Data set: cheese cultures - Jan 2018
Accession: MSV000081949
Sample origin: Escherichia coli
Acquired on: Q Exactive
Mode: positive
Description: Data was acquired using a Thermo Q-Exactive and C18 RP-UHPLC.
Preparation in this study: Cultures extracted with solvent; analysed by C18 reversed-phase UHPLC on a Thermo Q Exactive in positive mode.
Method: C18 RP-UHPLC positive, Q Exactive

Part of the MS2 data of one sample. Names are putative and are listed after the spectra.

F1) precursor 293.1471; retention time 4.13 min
293.1468   100 (C13H22N2NaO4+ precursor)
196.0944   51 (C8H15NNaO3+)
138.0526   31 (C5H9NNaO2+)
70.0653   5 (C4H8N+)
86.0966   5 (C5H12N+)
120.0807   3 (C8H10N+)
F2) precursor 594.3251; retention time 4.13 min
110.0713   100 (C5H8N3+)
366.1768   24 (C16H24N5O5+)
251.1501   17 (C12H19N4O2+)
70.0654   15 (C4H8N+)
479.2602   12 (C22H35N6O6+)
156.0768   12 (C6H10N3O2+)
86.0965   11 (C5H12N+)
223.1554   11 (C11H19N4O+)
269.1606   10
338.1820   8
116.0705   4 (C5H10NO2+)
F3) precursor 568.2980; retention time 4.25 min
70.0654   100 (C4H8N+)
169.1334   96 (C9H17N2O+)
197.1283   28 (C10H17N2O2+)
328.2226   21 (C16H30N3O4+)
338.1342   13 (C15H20N3O6+)
409.2079   7 (C19H29N4O6+)
84.0444   6 (C4H6NO+)
72.0810   5 (C4H10N+)
170.1370   4
F4) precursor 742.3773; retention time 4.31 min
70.0654   100 (C4H8N+)
155.0815   41 (C7H11N2O2+)
231.0975   39 (C9H15N2O5+)
183.1491   32 (C10H19N2O+)
120.0807   18 (C8H10N+)
337.2231   14
86.0964   12 (C5H12N+)
127.0865   12 (C6H11N2O+)
217.1335   12 (C13H17N2O+)
252.1340   9 (C12H18N3O3+)
365.2182   7
188.1432   6 (C13H18N+)
484.2911   6
72.0810   6 (C4H10N+)
240.1703   5 (C12H22N3O2+)
512.2859   5
245.1297   5
84.0809   4 (C5H10N+)
84.0444   4 (C4H6NO+)
136.0757   4 (C8H10NO+)
F5) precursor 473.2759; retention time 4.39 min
70.0654   100 (C4H8N+)
229.1546   57 (C11H21N2O3+)
217.1335   27 (C13H17N2O+)
120.0807   21 (C8H10N+)
245.1285   13 (C14H17N2O2+)
183.1491   10 (C10H19N2O+)
473.2759   10 (C25H37N4O5+ precursor)
211.1440   9 (C11H19N2O2+)
86.0964   8 (C5H12N+)
116.0705   7 (C5H10NO2+)
263.1387   6 (C14H19N2O3+)
98.0600   5 (C5H8NO+)
126.0549   5 (C6H8NO2+)
F6) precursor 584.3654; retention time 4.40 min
70.0654   100 (C4H8N+)
211.1440   77 (C11H19N2O2+)
183.1491   77 (C10H19N2O+)
86.0965   76 (C5H12N+)
324.2278   31 (C17H30N3O3+)
261.1441   13 (C11H21N2O5+)
199.1803   13 (C11H23N2O+)
584.3652   9 (C28H50N5O8+ precursor)
227.1753   8 (C12H23N2O2+)
148.0604   7 (C5H10NO4+)
471.2812   7 (C22H39N4O7+)
437.3114   6
409.3167   6
98.0600   5 (C5H8NO+)
212.1479   5
126.0548   4 (C6H8NO2+)
184.1526   4
F7) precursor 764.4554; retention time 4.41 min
70.0654   100 (C4H8N+)
245.1130   88 (C10H17N2O5+)
211.1440   45 (C11H19N2O2+)
183.1491   38 (C10H19N2O+)
86.0965   32 (C5H12N+)
169.1335   28 (C9H17N2O+)
197.1283   12 (C10H17N2O2+)
306.2168   7 (C17H28N3O2+)
72.0810   6 (C4H10N+)
308.1960   6 (C16H26N3O3+)
246.1164   5
324.2277   5 (C17H30N3O3+)
441.2335   4 (C20H33N4O7+)
F8) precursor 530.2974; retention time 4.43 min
229.1543   100 (C11H21N2O3+)
70.0653   99 (C4H8N+)
127.0863   46 (C6H11N2O+)
155.0812   43 (C7H11N2O2+)
120.0806   16 (C8H10N+)
230.1576   6
183.1489   5 (C10H19N2O+)
302.1490   4 (C16H20N3O3+)
F9) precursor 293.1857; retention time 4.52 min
120.0808   100 (C8H10N+)
146.1176   31 (C7H16NO2+)
86.0965   20 (C5H12N+)
293.1858   4 (C16H25N2O3+ precursor)
F10) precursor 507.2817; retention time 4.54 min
120.0808   100 (C8H10N+)
86.0965   63 (C5H12N+)
235.1077   40 (C12H15N2O3+)
229.1182   23 (C10H17N2O4+)
348.1917   14 (C18H26N3O4+)
279.1699   13 (C15H23N2O3+)
70.0654   12 (C4H8N+)
263.1021   11 (C13H15N2O4+)
376.1863   9 (C19H26N3O5+)
330.1811   5 (C18H24N3O3+)
183.1124   4 (C9H15N2O2+)
131.1180   4 (C6H15N2O+)
F11) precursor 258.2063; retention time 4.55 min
258.2062   100 (C14H28NO3+ precursor)
240.1958   83 (C14H26NO2+)
222.1853   45 (C14H24NO+)
95.0856   13 (C7H11+)
81.0700   11 (C6H9+)
109.1009   9 (C8H13+)
57.0339   8 (C3H5O+)
241.1991   8
84.0809   7 (C5H10N+)
69.0701   6 (C5H9+)
223.1690   6 (C14H23O2+)
198.1487   6 (C11H20NO2+)
135.1166   5 (C10H15+)
93.0697   5 (C7H9+)
67.0546   5 (C5H7+)
195.1743   5 (C13H23O+)
121.1009   5 (C9H13+)
152.1432   5 (C10H18N+)
107.0854   5 (C8H11+)
71.0494   5 (C4H7O+)
187.1482   5 (C14H19+)
223.1893   5
F12) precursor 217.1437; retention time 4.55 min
117.0546   100 (C5H9O3+)
102.0550   81
57.0340   78 (C3H5O+)
120.0655   41
84.0445   26
61.0288   17 (C2H5O2+)
71.0858   15 (C5H11+)
83.0856   13 (C6H11+)
99.0805   12 (C6H11O+)
56.0500   8
55.0547   7 (C4H7+)
87.0441   5 (C4H7O2+)
217.1432   5 (C11H21O4+ precursor)
97.1013   4 (C7H13+)
F13) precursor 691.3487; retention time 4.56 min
213.1233   100 (C10H17N2O3+)
70.0654   71 (C4H8N+)
201.1233   26 (C9H17N2O3+)
173.1285   21 (C8H17N2O2+)
116.0705   17 (C5H10NO2+)
86.0965   16 (C5H12N+)
72.0810   10 (C4H10N+)
104.0528   10 (C4H10NS+)
120.0807   9 (C8H10N+)
332.1632   8
110.0712   7 (C5H8N3+)
84.0445   7 (C4H6NO+)
129.1021   5 (C6H13N2O+)
214.1265   5
74.0603   4 (C3H8NO+)
F14) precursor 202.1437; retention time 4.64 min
86.0965   100 (C5H12N+)
132.1019   49 (C6H14NO2+)
71.0494   14 (C4H7O+)
156.1385   5 (C9H18NO+)
157.0760   4
F15) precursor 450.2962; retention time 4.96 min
450.2963   100 (C24H40N3O5+ precursor)
110.0713   59 (C5H8N3+)
156.0769   31 (C6H10N3O2+)
404.2906   25 (C23H38N3O3+)
70.0655   17 (C4H8N+)
86.0964   8 (C5H12N+)
72.0809   7 (C4H10N+)
112.0868   7 (C5H10N3+)
95.0603   6 (C5H7N2+)
84.0808   6 (C5H10N+)
129.1020   3 (C6H13N2O+)
84.0444   2 (C4H6NO+)
F16) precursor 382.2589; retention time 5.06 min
142.0863   100 (C7H12NO2+)
382.2588   39 (C21H36NO5+ precursor)
336.2533   26 (C20H34NO3+)
88.0394   25 (C3H6NO2+)
96.0808   23 (C6H10N+)
70.0654   21 (C4H8N+)
277.2168   16 (C18H29O2+)
256.1541   15 (C13H22NO4+)
364.2496   13 (C21H34NO4+)
210.1492   12 (C12H20NO2+)
72.0810   11 (C4H10N+)
69.0703   9 (C5H9+)
294.2427   9 (C18H32NO2+)
187.1329   8 (C10H19O3+)
86.0962   5 (C5H12N+)
295.2278   5 (C18H31O3+)
110.0711   4
147.1166   4 (C11H15+)
F17) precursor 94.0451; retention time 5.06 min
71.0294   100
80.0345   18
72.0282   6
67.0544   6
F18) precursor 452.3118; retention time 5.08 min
452.3116   100 (C24H42N3O5+ precursor)
110.0713   49 (C5H8N3+)
156.0769   26 (C6H10N3O2+)
406.3068   19 (C23H40N3O3+)
339.1349   10
70.0654   7 (C4H8N+)
242.0822   6 (C14H12NO3+)
95.0603   5 (C5H7N2+)
112.0872   4 (C5H10N3+)
86.0965   4 (C5H12N+)
85.1012   3 (C6H13+)
408.3204   2
407.3026   2
138.0526   2
97.1009   2 (C7H13+)
72.0811   2 (C4H10N+)
F19) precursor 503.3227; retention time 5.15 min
70.0654   100 (C4H8N+)
86.0965   67 (C5H12N+)
183.1492   43 (C10H19N2O+)
217.1336   37 (C13H17N2O+)
245.1284   37 (C14H17N2O2+)
120.0808   27 (C8H10N+)
211.1440   21 (C11H19N2O2+)
146.1176   12 (C7H16NO2+)
356.2537   10 (C18H34N3O4+)
358.2127   10 (C20H28N3O3+)
259.2017   9 (C13H27N2O3+)
503.3241   9 (C27H43N4O5+ precursor)
F20) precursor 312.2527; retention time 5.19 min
112.1121   100 (C7H14N+)
186.1489   83 (C10H20NO2+)
168.1384   59 (C10H18NO+)
226.1802   59 (C13H24NO2+)
72.0811   39 (C4H10N+)
95.0855   23 (C7H11+)
208.1695   19 (C13H22NO+)
312.2531   19 (C18H34NO3+ precursor)
109.1014   15 (C8H13+)
81.0700   11 (C6H9+)
70.0655   10 (C4H8N+)
126.1276   8 (C8H16N+)
67.0547   8 (C5H7+)
69.0703   7 (C5H9+)
56.0500   7 (C3H6N+)
240.1959   7 (C14H26NO2+)
187.1508   6
93.0700   6 (C7H9+)
107.0856   4 (C8H11+)
173.1321   4
F21) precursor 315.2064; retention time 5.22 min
315.2066   100 (C19H27N2O2+ precursor)
259.1440   19 (C15H19N2O2+)
300.1827   13 (C18H24N2O2+•)
242.1777   11 (C16H22N2+•)
72.0811   7 (C4H10N+)
227.1543   7 (C15H19N2+)
200.1307   5 (C13H16N2+•)
241.1700   4 (C16H21N2+)
73.0844   3
213.1387   2 (C14H17N2+)
244.1209   2
212.2012   1
260.1479   1
271.1440   1 (C16H19N2O2+)
301.1861   1
215.1549   1 (C14H19N2+)
243.1800   1
199.1225   1 (C13H15N2+)
226.1102   1
F22) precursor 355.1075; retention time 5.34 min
305.0697   100 (C13H13N4O3S+)
259.1188   86 (C13H15N4O2+)
244.0954   20 (C12H12N4O2+•)
257.1034   18 (C13H13N4O2+)
243.0869   17 (C12H11N4O2+)
323.0795   11
70.0653   8 (C4H8N+)
156.0112   5 (C6H6NO2S+)
86.0966   4 (C5H12N+)
F23) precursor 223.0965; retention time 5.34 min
153.0182   100 (C7H5O4+)
223.0964   40 (C12H15O4+ precursor)
171.0289   31
177.0907   9 (C11H13O2+)
181.0494   6 (C9H9O4+)
189.0389   5
135.0438   5 (C8H7O2+)
83.0492   5 (C5H7O+)
95.0852   5 (C7H11+)
F24) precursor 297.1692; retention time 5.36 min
261.1483   100 (C16H21O3+)
165.1273   70 (C11H17O+)
233.1535   67 (C15H21O2+)
279.1589   65 (C16H23O4+)
109.0648   51 (C7H9O+)
251.1640   35 (C15H23O3+)
87.0442   28 (C4H7O2+)
115.0388   23 (C5H7O3+)
81.0700   22 (C6H9+)
223.0968   22 (C12H15O4+)
95.0854   20 (C7H11+)
107.0857   20 (C8H11+)
147.1162   19 (C11H15+)
297.1671   16 (C16H25O5+ precursor)
205.0854   16
191.1068   14 (C12H15O2+)
121.1011   14 (C9H13+)
178.0986   14 (C11H14O2+•)
183.1380   12 (C11H19O2+)
69.0702   12 (C5H9+)
93.0698   10 (C7H9+)
177.0910   10 (C11H13O2+)
F25) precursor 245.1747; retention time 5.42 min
117.0546   100 (C5H9O3+)
57.0340   61 (C3H5O+)
61.0288   14 (C2H5O2+)
69.0702   10 (C5H9+)
70.0654   5
245.1745   5 (C13H25O4+ precursor)

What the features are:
F1 (293.1471): Likely formula C13H22N2O4 ([M+Na]+, ion C13H22N2NaO4+). Likely class: Carboxylic acids and derivatives.
Structure candidates for C13H22N2O4 [M+Na]+, most likely first: CC(=O)NC(CC(C)C)C(=O)N1CCCC1C(=O)O (7%); CCC(C)C(NC(C)=O)C(=O)N1CCCC1C(=O)O (in silico) (4%); none of these (89%)
F2 (594.3251): Likely formula C27H43N7O8 ([M+H]+, ion C27H44N7O8+). Likely class: Polypeptides.
F3 (568.2980): Likely formula C26H41N5O9 ([M+H]+, ion C26H42N5O9+).
Structure candidates for C26H41N5O9 [M+H]+, most likely first: CC(C)CC(NC(=O)C(NC(=O)C1CCCN1C(=O)C(CCC(=O)O)NC(=O)C1CCC(=O)N1)C(C)C)C(=O)O (in silico) (12%); none of these (88%)
F4 (742.3773): Likely formula C36H51N7O10 ([M+H]+, ion C36H52N7O10+).
F5 (473.2759): Likely formula C25H36N4O5 ([M+H]+, ion C25H37N4O5+). Likely class: Polypeptides.
Structure candidates for C25H36N4O5 [M+H]+, most likely first: CCC(C)C(NC(=O)C1CCCN1C(=O)C(Cc1ccccc1)NC(=O)C1CCCN1)C(=O)O (in silico) (16%); CC(C)CC(NC(=O)C1CCCN1C(=O)C(Cc1ccccc1)NC(=O)C1CCCN1)C(=O)O (in silico) (5%); none of these (79%)
F6 (584.3654): Likely formula C28H49N5O8 ([M+H]+, ion C28H50N5O8+). Likely class: Polypeptides.
F7 (764.4554): Likely formula C37H61N7O10 ([M+H]+, ion C37H62N7O10+). Likely class: Polypeptides.
F8 (530.2974): Likely formula C27H39N5O6 ([M+H]+, ion C27H40N5O6+). Likely class: Polypeptides.
Structure candidates for C27H39N5O6 [M+H]+, most likely first: CCC(C)C(NC(=O)C1CCCN1C(=O)C(Cc1ccccc1)NC(=O)C1CCCN1C(=O)CN)C(=O)O (49%); CC(C)CC(NC(=O)C1CCCN1C(=O)C(Cc1ccccc1)NC(=O)C1CCCN1C(=O)CN)C(=O)O (21%); none of these (30%)
F9 (293.1857): Likely formula C16H24N2O3 ([M+H]+, ion C16H25N2O3+). Likely class: Carboxylic acids and derivatives.
Structure candidates for C16H24N2O3 [M+H]+, most likely first: COC(=O)C(CC(C)C)NC(=O)C(N)Cc1ccccc1 (46%); COC(=O)C(Cc1ccccc1)NC(=O)C(N)CC(C)C (7%); CCC(C)C(NC(=O)C(N)Cc1ccccc1)C(=O)OC (in silico) (3%); none of these (44%)
F10 (507.2817): Likely formula C25H38N4O7 ([M+H]+, ion C25H39N4O7+). Likely class: Polypeptides.
F11 (258.2063): Likely formula C14H27NO3 ([M+H]+, ion C14H28NO3+).
F12 (217.1437): Likely formula C11H20O4 ([M+H]+, ion C11H21O4+).
F13 (691.3487): Composition C33H51N6O8S+; not identified further.
F14 (202.1437): Likely formula C10H19NO3 ([M+H]+, ion C10H20NO3+). Likely class: Carboxylic acids and derivatives.
F15 (450.2962): Likely formula C24H39N3O5 ([M+H]+, ion C24H40N3O5+). Likely class: Carboxylic acids and derivatives.
F16 (382.2589): Likely formula C21H35NO5 ([M+H]+, ion C21H36NO5+).
F17 (94.0451): No confident match or formula.
F18 (452.3118): Likely formula C24H41N3O5 ([M+H]+, ion C24H42N3O5+). Likely class: Carboxylic acids and derivatives.
Structure candidates for C24H41N3O5 [M+H]+, most likely first: O=C(O)CCCCCCCCCCCCCCCCC(=O)NC(Cc1cnc[nH]1)C(=O)O (in silico) (12%); O=C(CCCCCCCC1OC1CCCCCCCCO)NC(Cc1cnc[nH]1)C(=O)O (in silico) (4%); none of these (84%)
F19 (503.3227): Likely formula C27H42N4O5 ([M+H]+, ion C27H43N4O5+). Likely class: Polypeptides.
F20 (312.2527): Composition C18H34NO3+; not identified further.
F21 (315.2064): Composition C19H27N2O2+; not identified further.
F22 (355.1075): Likely formula C14H18N4O5S ([M+H]+, ion C14H19N4O5S+).
F23 (223.0965): Composition C12H15O4+; not identified further.
Structure candidates for C12H14O4 [M+H]+, most likely first: 7-methyl-2-propyl-2,3-dihydropyrano[4,3-b]pyran-4,5-dione, CCCC1CC(=O)c2c(cc(C)oc2=O)O1 (22%); 4-hydroxy-6-methyl-3-[(E)-4-methylpent-2-enoyl]pyran-2-one, Cc1cc(O)c(C(=O)C=CC(C)C)c(=O)o1 (19%); 5,7-dihydroxy-2-propyl-2,3-dihydrochromen-4-one, CCCC1CC(=O)c2c(O)cc(O)cc2O1 (7%); 3-hex-2-enoyl-4-hydroxy-6-methylpyran-2-one, CCCC=CC(=O)c1c(O)cc(C)oc1=O (4%); Cc1cc2c(c(=O)o1)C(=O)CC(C(C)C)O2 (3%); none of these (45%)
F24 (297.1692): Composition C16H25O5+; not identified further.
F25 (245.1747): Likely formula C13H24O4 ([M+H]+, ion C13H25O4+).
